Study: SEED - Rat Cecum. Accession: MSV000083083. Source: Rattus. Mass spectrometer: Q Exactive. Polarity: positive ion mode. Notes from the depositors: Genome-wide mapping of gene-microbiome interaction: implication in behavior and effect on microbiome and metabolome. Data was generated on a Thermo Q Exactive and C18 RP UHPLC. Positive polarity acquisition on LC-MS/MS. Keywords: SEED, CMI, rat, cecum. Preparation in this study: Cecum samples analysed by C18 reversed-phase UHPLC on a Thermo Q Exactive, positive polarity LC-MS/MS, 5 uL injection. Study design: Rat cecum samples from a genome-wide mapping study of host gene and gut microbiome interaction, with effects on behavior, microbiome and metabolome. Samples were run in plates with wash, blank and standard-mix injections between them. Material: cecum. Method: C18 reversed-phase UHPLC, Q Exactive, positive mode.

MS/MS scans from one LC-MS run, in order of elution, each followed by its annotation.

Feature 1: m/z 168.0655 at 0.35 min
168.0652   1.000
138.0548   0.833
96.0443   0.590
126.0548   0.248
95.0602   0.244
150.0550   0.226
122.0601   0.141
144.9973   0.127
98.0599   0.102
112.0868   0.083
Tentative composition C8H10NO3+. Confidence 0.70.
Peak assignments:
  96.0443 C5H6NO+ (C3H4O2 lost)
  98.0599 C5H8NO+ (C3H2O2 lost)
  122.0601 C7H8NO+ (CH2O2 lost)
  126.0548 C6H8NO2+ (C2H2O lost)
  138.0548 C7H8NO2+ (CH2O lost)
  150.0550 C8H8NO2+ (H2O lost)
  168.0652 C8H10NO3+ (precursor)

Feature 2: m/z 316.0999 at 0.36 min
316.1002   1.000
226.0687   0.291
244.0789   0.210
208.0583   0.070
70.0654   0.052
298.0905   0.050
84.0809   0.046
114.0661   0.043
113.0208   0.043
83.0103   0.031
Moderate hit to N-Acetylmuramic Acid, CC(O)=NC1C(O)OC(CO)C(O)C1OC(C)C(=O)O; C11H19NO8 as [M+Na]+. The formula is firmer than the structure.
Peak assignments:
  83.0103 C2H4NaO2+
  113.0208 C3H6NaO3+
  208.0583 C8H11NNaO4+
  226.0687 C8H13NNaO5+ (C3H6O3 lost)
  244.0789 C8H15NNaO6+ (C3H4O2 lost)
  298.0905 C11H17NNaO7+ (H2O lost)
  316.1002 C11H19NNaO8+ (precursor)

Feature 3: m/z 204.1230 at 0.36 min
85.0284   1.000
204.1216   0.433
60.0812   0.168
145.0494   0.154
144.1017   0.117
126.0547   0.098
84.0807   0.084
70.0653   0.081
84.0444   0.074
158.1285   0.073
Composition C9H18NO4+; not identified further. Confidence 1.00.
Peak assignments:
  60.0812 C3H10N+
  70.0653 C4H8N+
  84.0444 C4H6NO+
  84.0807 C5H10N+
  85.0284 C4H5O2+
  126.0547 C6H8NO2+ (C3H10O2 lost)
  144.1017 C7H14NO2+ (C2H4O2 lost)
  145.0494 C6H9O4+ (C3H9N lost)
  204.1216 C9H18NO4+ (precursor)

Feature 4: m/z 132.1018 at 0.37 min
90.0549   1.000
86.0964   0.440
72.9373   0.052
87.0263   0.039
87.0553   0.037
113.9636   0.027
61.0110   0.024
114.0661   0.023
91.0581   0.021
C6H14NO2+; most likely C6H13NO2 as [M+H]+. No structure assigned. Confidence 0.97.
Peak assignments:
  86.0964 C5H12N+ (CH2O2 lost)
  90.0549 C3H8NO2+ (C3H6 lost)
Candidates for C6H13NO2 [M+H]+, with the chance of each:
  2-(propan-2-ylamino)propanoic acid, CC(C)NC(C)C(=O)O, p=0.05
  Leucine, CC(C)CC(N)C(=O)O, p=0.05
  something else, p=0.90

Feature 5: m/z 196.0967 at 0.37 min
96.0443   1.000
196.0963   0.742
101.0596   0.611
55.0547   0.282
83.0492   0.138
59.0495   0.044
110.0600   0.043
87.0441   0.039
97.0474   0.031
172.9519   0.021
Composition C10H14NO3+; not identified further. Confidence 0.99.
Peak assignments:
  55.0547 C4H7+
  59.0495 C3H7O+
  83.0492 C5H7O+
  96.0443 C5H6NO+
  101.0596 C5H9O2+ (C5H5NO lost)
  110.0600 C6H8NO+ (C4H6O2 lost)
  196.0963 C10H14NO3+ (precursor)
